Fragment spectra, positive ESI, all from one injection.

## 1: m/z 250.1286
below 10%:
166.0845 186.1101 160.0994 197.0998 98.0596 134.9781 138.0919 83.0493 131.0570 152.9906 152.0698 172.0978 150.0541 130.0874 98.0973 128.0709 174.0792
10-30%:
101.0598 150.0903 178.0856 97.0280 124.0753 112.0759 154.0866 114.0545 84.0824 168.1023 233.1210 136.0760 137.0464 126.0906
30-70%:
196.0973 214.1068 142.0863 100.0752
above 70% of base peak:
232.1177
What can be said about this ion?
C10H20NO6+; most likely C10H19NO6 as [M+H]+. No structure assigned. Retention time: 20 s.
Possible structures for C10H19NO6 [M+H]+ (probability): O=C(O)CCCCNCC1(O)OCC(O)C1O, p=15% | O=C(O)CCCCNCC(=O)C(O)C(O)CO (in silico), p=8% | not listed, p=77%
Annotated peaks: 83.0493 C5H7O+ (C5H13NO5 lost) | 97.0280 C5H5O2+ (C5H15NO4 lost) | 98.0596 C5H8NO+ (C5H12O5 lost) | 98.0973 C6H12N+ (C4H8O6 lost) | 100.0752 C5H10NO+ (C5H10O5 lost) | 101.0598 C5H9O2+ (C5H11NO4 lost) | 112.0759 C6H10NO+ (C4H10O5 lost) | 114.0545 C5H8NO2+ (C5H12O4 lost) | 124.0753 C7H10NO+ (C3H10O5 lost) | 126.0906 C7H12NO+ (C3H8O5 lost) | 128.0709 C6H10NO2+ (C4H10O4 lost) | 136.0760 C8H10NO+ (C2H10O5 lost) | 137.0464 C7H7NO2+• | 138.0919 C8H12NO+ (C2H8O5 lost) | 142.0863 C7H12NO2+ (C3H8O4 lost) | 150.0541 C8H8NO2+ (C2H12O4 lost) | 150.0903 C9H12NO+ (CH8O5 lost) | 152.0698 C8H10NO2+ (C2H10O4 lost) | 154.0866 C8H12NO2+ (C2H8O4 lost) | 168.1023 C9H14NO2+ (CH6O4 lost) | 178.0856 C10H12NO2+ (H8O4 lost) | 196.0973 C10H14NO3+ (3 H2O lost) | 214.1068 C10H16NO4+ (2 H2O lost) | 232.1177 C10H18NO5+ (H2O lost)

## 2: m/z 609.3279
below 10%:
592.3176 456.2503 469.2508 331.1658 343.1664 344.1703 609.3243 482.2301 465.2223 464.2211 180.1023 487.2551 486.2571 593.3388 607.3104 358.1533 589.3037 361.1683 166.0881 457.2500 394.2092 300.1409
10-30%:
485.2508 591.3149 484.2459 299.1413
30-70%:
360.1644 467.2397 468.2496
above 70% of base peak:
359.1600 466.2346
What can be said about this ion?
C33H45N4O7+; most likely C33H44N4O7 as [M+H]+. No structure assigned. Class: Tetrapyrroles and derivatives. Retention time: 270 s.
Annotated peaks: 180.1023 C10H14NO2+ | 299.1413 C20H17N3+• | 331.1658 C18H23N2O4+ | 344.1703 C16H26NO7+ | 359.1600 C19H23N2O5+ | 464.2211 C31H30NO3+ (C2H15N3O4 lost) | 467.2397 C26H33N3O5+• | 468.2496 C26H34N3O5+ (C7H11NO2 lost) | 484.2459 C28H36O7+• | 485.2508 C26H35N3O6+• | 609.3243 C33H45N4O7+ (precursor)

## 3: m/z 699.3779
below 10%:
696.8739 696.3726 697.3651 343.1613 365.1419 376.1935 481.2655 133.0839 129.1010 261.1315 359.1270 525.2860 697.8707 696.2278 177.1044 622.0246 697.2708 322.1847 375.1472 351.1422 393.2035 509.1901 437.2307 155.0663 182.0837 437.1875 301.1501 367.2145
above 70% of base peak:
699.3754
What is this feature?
Not annotated. Retention time: 271 s.

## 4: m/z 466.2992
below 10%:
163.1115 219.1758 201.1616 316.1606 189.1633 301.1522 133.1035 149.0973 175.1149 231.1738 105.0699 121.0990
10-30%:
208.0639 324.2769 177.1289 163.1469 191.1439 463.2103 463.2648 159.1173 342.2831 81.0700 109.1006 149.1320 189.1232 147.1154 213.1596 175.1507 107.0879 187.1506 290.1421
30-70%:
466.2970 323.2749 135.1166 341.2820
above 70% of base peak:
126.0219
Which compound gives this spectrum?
[M+H-H2O]+ of C26H45NO5S: Taurolithocholic acid, CC(CCC(=O)NCCS(=O)(=O)O)C1CCC2C3CCC4CC(O)CCC4(C)C3CCC12C, or an isomer much like it. Class: Steroids and steroid derivatives. Retention time: 344 s.
Possible structures for C26H45NO5S [M+H-H2O]+ (probability): Taurolithocholic acid, CC(CCC(=O)NCCS(=O)(=O)O)C1CCC2C3CCC4CC(O)CCC4(C)C3CCC12C, p=40% | not listed, p=60%
Annotated peaks: 81.0700 C6H9+ | 105.0699 C8H9+ | 109.1006 C8H13+ | 126.0219 C2H8NO3S+ | 133.1035 C7H17S+ | 135.1166 C10H15+ | 149.1320 C11H17+ | 159.1173 C12H15+ | 163.1115 C11H15O+ | 175.1149 C9H19OS+ | 175.1507 C10H23S+ | 187.1506 C11H23S+ | 189.1633 C14H21+ | 208.0639 C7H14NO4S+ | 231.1738 C16H23O+ | 290.1421 C13H24NO4S+ (C13H20 lost) | 466.2970 C26H44NO4S+ (precursor)

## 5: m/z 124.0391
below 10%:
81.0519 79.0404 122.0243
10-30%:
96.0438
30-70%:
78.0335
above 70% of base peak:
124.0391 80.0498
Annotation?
[M+H]+ of nicotinic acid (C6H5NO2); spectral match. O=C(O)c1cccnc1. Class: Pyridines and derivatives. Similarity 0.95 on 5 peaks. Retention time: 20 s.
Annotated peaks: 78.0335 C5H4N+ (CH2O2 lost) | 80.0498 C5H6N+ (CO2 lost) | 96.0438 C5H6NO+ (CO lost) | 124.0391 C6H6NO2+ (precursor)

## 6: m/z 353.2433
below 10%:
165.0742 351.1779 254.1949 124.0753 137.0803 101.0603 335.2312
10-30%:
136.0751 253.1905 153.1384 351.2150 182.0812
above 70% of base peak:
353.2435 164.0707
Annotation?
Composition C19H33N2O4+; not identified further. Retention time: 273 s.
Possible structures for C19H29NO4 [M+NH4]+ (probability): C10:0 N-Acyl Tyrosine, CCCCCCCCCC(=O)NC(Cc1ccc(O)cc1)C(=O)O, p=30% | not listed, p=70%
Annotated peaks: 124.0753 C7H10NO+ | 136.0751 C8H10NO+ | 153.1384 C9H17N2+ | 164.0707 C9H10NO2+ (C10H23NO2 lost) | 182.0812 C9H12NO3+ (C10H21NO lost) | 253.1905 C14H25N2O2+ (C5H8O2 lost) | 353.2435 C19H33N2O4+ (precursor)

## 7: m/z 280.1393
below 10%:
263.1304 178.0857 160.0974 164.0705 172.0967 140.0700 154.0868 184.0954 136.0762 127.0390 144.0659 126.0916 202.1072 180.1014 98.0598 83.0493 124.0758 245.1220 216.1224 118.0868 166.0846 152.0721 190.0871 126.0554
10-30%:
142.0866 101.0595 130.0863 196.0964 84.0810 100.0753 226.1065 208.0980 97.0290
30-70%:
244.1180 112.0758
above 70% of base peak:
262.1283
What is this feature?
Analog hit: a known compound | CC(CO)NC(C=O)C(O)C(O)C(O)CO | [M+H]+ | delta +42.0106 | +C2H2O. That gives C11H21NO7 ([M+H]+). The scaffold is a hypothesis. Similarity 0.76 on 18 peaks. Retention time: 18 s.
Annotated peaks: 84.0810 C5H10N+ (C6H12O7 lost) | 97.0290 C5H5O2+ (C6H17NO5 lost) | 98.0598 C5H8NO+ (C6H14O6 lost) | 100.0753 C5H10NO+ (C6H12O6 lost) | 112.0758 C6H10NO+ (C5H12O6 lost) | 118.0868 C5H12NO2+ (C6H10O5 lost) | 124.0758 C7H10NO+ (C4H12O6 lost) | 126.0554 C6H8NO2+ (C5H14O5 lost) | 126.0916 C7H12NO+ (C4H10O6 lost) | 127.0390 C6H7O3+ (C5H15NO4 lost) | 130.0863 C6H12NO2+ (C5H10O5 lost) | 140.0700 C7H10NO2+ (C4H12O5 lost) | 142.0866 C7H12NO2+ (C4H10O5 lost) | 144.0659 C6H10NO3+ (C5H12O4 lost) | 154.0868 C8H12NO2+ (C3H10O5 lost) | 160.0974 C7H14NO3+ (C4H8O4 lost) | 172.0967 C8H14NO3+ (C3H8O4 lost) | 180.1014 C10H14NO2+ (CH8O5 lost) | 196.0964 C10H14NO3+ (CH8O4 lost) | 202.1072 C9H16NO4+ (C2H6O3 lost) | 216.1224 C10H18NO4+ (CH2O2 + H2O lost) | 226.1065 C11H16NO4+ (3 H2O lost) | 244.1180 C11H18NO5+ (2 H2O lost) | 262.1283 C11H20NO6+ (H2O lost)

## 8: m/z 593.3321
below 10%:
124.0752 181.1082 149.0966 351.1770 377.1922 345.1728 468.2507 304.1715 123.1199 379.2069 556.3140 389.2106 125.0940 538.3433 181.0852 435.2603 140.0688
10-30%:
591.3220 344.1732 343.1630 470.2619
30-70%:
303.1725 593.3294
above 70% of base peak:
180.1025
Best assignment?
C33H45N4O6+; most likely C33H44N4O6 as [M+H]+. No structure assigned. Class: Tetrapyrroles and derivatives. Retention time: 354 s.
Possible structures for C33H44N4O6 [M+H]+ (probability): Urobilinogen, CCC1=C(C)C(Cc2[nH]c(Cc3[nH]c(CC4NC(=O)C(C)=C4CC)c(C)c3CCC(=O)O)c(CCC(=O)O)c2C)NC1=O, p=47% | CCC1=C(C)C(Cc2[nH]c(Cc3[nH]c(CC4NC(=O)C(CC)=C4C)c(C)c3CCC(=O)O)c(CCC(=O)O)c2C)NC1=O, p=14% | not listed, p=39%
Annotated peaks: 124.0752 C7H10NO+ | 149.0966 C10H13O+ | 180.1025 C10H14NO2+ | 181.0852 C10H13O3+ | 303.1725 C20H21N3+• | 344.1732 C19H24N2O4+• | 389.2106 C26H29O3+ | 435.2603 C22H35N4O5+ (C11H10O lost)

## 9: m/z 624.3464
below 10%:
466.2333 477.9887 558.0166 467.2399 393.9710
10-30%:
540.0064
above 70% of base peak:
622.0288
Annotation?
No confident match or formula. Retention time: 277 s.

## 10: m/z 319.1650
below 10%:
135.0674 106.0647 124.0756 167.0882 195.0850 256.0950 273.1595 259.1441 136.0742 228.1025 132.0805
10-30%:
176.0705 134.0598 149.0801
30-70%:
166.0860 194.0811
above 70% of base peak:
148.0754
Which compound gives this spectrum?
C17H23N2O4+; most likely C17H22N2O4 as [M+H]+. No structure assigned. Retention time: 262 s.
Annotated peaks: 106.0647 C7H8N+ | 124.0756 C7H10NO+ (C10H13NO3 lost) | 134.0598 C8H8NO+ (C9H15NO3 lost) | 148.0754 C9H10NO+ (C8H13NO3 lost) | 166.0860 C9H12NO2+ (C8H11NO2 lost) | 176.0705 C10H10NO2+ (C7H13NO2 lost) | 194.0811 C10H12NO3+ (C7H11NO lost) | 259.1441 C15H19N2O2+ (C2H4O2 lost) | 273.1595 C16H21N2O2+ (CH2O2 lost)

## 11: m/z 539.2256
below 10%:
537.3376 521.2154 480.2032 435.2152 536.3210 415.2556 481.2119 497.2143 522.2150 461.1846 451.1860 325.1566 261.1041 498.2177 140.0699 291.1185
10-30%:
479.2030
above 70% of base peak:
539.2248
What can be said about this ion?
C28H36NaO9+; most likely C28H36O9 as [M+Na]+. No structure assigned. Retention time: 324 s.
Annotated peaks: 325.1566 C22H22NaO+ | 479.2030 C26H32NaO7+ (C2H4O2 lost) | 497.2143 C26H34NaO8+ (C2H2O lost) | 521.2154 C28H34NaO8+ (H2O lost) | 539.2248 C28H36NaO9+ (precursor)

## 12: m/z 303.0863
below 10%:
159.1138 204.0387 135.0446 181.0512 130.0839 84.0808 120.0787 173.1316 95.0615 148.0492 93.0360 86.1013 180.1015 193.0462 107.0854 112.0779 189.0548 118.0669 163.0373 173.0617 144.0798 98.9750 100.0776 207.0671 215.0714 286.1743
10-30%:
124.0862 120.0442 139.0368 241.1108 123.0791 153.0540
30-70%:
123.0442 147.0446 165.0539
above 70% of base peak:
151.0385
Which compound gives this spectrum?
Composition C16H15O6+; not identified further. Retention time: 200 s.
Possible structures for C16H14O6 [M+H]+ (probability): Peltogynan-4-alpha-ol, Oc1ccc2c(c1)OC1c3cc(O)c(O)cc3COC1C2O, p=4% | Mopanan-4alpha-ol, Oc1ccc2c(c1)OC1c3ccc(O)c(O)c3COC1C2O, p=4% | spasuberol B, Oc1ccc2c(c1)OCC(c1cc3c(cc1O)OCO3)C2O, p=4% | not listed, p=88%
Annotated peaks: 107.0854 C8H11+ (C8H4O6 lost) | 123.0442 C7H7O2+ (C9H8O4 lost) | 135.0446 C8H7O2+ (C8H8O4 lost) | 147.0446 C9H7O2+ (C7H8O4 lost) | 151.0385 C8H7O3+ (C8H8O3 lost) | 153.0540 C8H9O3+ (C8H6O3 lost) | 165.0539 C9H9O3+ (C7H6O3 lost) | 189.0548 C11H9O3+ (C5H6O3 lost)

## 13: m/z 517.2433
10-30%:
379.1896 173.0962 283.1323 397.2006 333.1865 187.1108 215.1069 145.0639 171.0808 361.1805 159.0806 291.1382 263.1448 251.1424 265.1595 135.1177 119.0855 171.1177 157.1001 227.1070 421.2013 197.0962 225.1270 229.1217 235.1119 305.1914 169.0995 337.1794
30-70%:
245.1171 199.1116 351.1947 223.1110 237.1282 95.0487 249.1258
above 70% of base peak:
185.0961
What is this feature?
C28H37O9+; most likely C28H36O9 as [M+H]+. No structure assigned. Retention time: 325 s.
Annotated peaks: 95.0487 C6H7O+ | 119.0855 C9H11+ | 135.1177 C10H15+ | 145.0639 C10H9O+ | 157.1001 C12H13+ | 159.0806 C11H11O+ | 171.0808 C12H11O+ | 171.1177 C13H15+ | 173.0962 C12H13O+ | 185.0961 C13H13O+ | 187.1108 C13H15O+ | 197.0962 C14H13O+ | 199.1116 C14H15O+ | 215.1069 C14H15O2+ | 223.1110 C16H15O+ | 225.1270 C16H17O+ | 227.1070 C15H15O2+ | 229.1217 C15H17O2+ | 235.1119 C17H15O+ | 245.1171 C15H17O3+ | 251.1424 C18H19O+ | 283.1323 C18H19O3+ | 291.1382 C20H19O2+ | 337.1794 C22H25O3+ (C6H12O6 lost) | 351.1947 C23H27O3+ (C5H10O6 lost) | 379.1896 C24H27O4+ (C4H10O5 lost) | 397.2006 C24H29O5+ (C4H8O4 lost) | 421.2013 C26H29O5+ (C2H8O4 lost)

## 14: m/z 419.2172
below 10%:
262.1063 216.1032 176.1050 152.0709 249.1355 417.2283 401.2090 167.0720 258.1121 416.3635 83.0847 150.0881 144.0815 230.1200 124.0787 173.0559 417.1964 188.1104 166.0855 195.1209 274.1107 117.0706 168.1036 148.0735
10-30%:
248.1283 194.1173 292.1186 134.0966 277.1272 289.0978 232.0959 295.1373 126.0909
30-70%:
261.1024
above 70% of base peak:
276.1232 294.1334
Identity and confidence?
Composition C22H31N2O6+; not identified further. Retention time: 290 s.
Annotated peaks: 83.0847 C6H11+ | 126.0909 C7H12NO+ | 134.0966 C9H12N+ | 144.0815 C10H10N+ | 152.0709 C8H10NO2+ | 173.0559 C6H9N2O4+ | 194.1173 C11H16NO2+ | 232.0959 C13H14NO3+ (C9H17NO3 lost) | 248.1283 C14H18NO3+ (C8H13NO3 lost) | 258.1121 C15H16NO3+ (C7H15NO3 lost) | 276.1232 C15H18NO4+ (C7H13NO2 lost) | 292.1186 C15H18NO5+ (C7H13NO lost) | 294.1334 C15H20NO5+ (C7H11NO lost)

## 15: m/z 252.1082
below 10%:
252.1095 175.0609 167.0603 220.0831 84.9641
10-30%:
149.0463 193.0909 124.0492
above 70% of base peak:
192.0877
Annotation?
C10H14N5O3+; most likely C10H13N5O3 as [M+H]+. No structure assigned. Retention time: 74 s.
Possible structures for C10H13N5O3 [M+H]+ (probability): COC(=O)C(C)Nc1nc2c(cnn2C)c(=O)[nH]1 (in silico), p=17% | not listed, p=83%
Annotated peaks: 149.0463 C6H5N4O+ (C4H9NO2 lost) | 175.0609 C8H7N4O+ (C2H7NO2 lost) | 192.0877 C8H10N5O+ (C2H4O2 lost) | 220.0831 C9H10N5O2+ (CH4O lost) | 252.1095 C10H14N5O3+ (precursor)

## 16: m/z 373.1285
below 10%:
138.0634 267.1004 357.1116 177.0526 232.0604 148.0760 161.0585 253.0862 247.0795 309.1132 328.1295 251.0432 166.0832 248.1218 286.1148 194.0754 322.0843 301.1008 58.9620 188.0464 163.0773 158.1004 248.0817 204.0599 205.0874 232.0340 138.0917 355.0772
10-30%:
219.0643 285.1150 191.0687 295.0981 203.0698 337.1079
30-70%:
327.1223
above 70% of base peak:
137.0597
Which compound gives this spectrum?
C20H21O7+; most likely C20H20O7 as [M+H]+. No structure assigned. Retention time: 262 s.
Annotated peaks: 137.0597 C8H9O2+ | 203.0698 C12H11O3+ (C8H10O4 lost) | 219.0643 C12H11O4+ (C8H10O3 lost) | 253.0862 C16H13O3+ (C4H8O4 lost) | 267.1004 C17H15O3+ (C3H6O4 lost) | 327.1223 C19H19O5+ (CH2O2 lost) | 337.1079 C20H17O5+ (2 H2O lost)

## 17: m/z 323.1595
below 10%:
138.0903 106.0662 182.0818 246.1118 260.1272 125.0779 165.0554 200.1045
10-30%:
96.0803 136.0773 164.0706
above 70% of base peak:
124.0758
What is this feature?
Composition C16H23N2O5+; not identified further. Retention time: 210 s.
Annotated peaks: 96.0803 C6H10N+ | 124.0758 C7H10NO+ (C9H13NO4 lost) | 138.0903 C8H12NO+ (C8H11NO4 lost) | 164.0706 C9H10NO2+ (C7H13NO3 lost) | 182.0818 C9H12NO3+ (C7H11NO2 lost) | 246.1118 C14H16NO3+ (C2H7NO2 lost) | 260.1272 C15H18NO3+ (CH5NO2 lost)

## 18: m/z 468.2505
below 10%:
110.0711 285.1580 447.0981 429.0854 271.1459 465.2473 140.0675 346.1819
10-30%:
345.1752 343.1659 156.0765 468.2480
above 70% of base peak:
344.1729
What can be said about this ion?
Composition C26H34N3O5+; not identified further. May be an in-source fragment. Retention time: 266 s.
Annotated peaks: 110.0711 C5H8N3+ | 156.0765 C6H10N3O2+ | 343.1659 C19H23N2O4+ (C7H11NO lost) | 344.1729 C19H24N2O4+• | 468.2480 C26H34N3O5+ (precursor)

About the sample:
Organism: Homo sapiens
MS platform: maXis
Study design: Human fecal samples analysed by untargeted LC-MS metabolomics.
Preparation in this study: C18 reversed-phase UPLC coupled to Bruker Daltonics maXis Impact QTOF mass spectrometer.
Material: feces
Method: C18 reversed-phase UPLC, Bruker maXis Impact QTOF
Data set: ONR - Human- QTOF
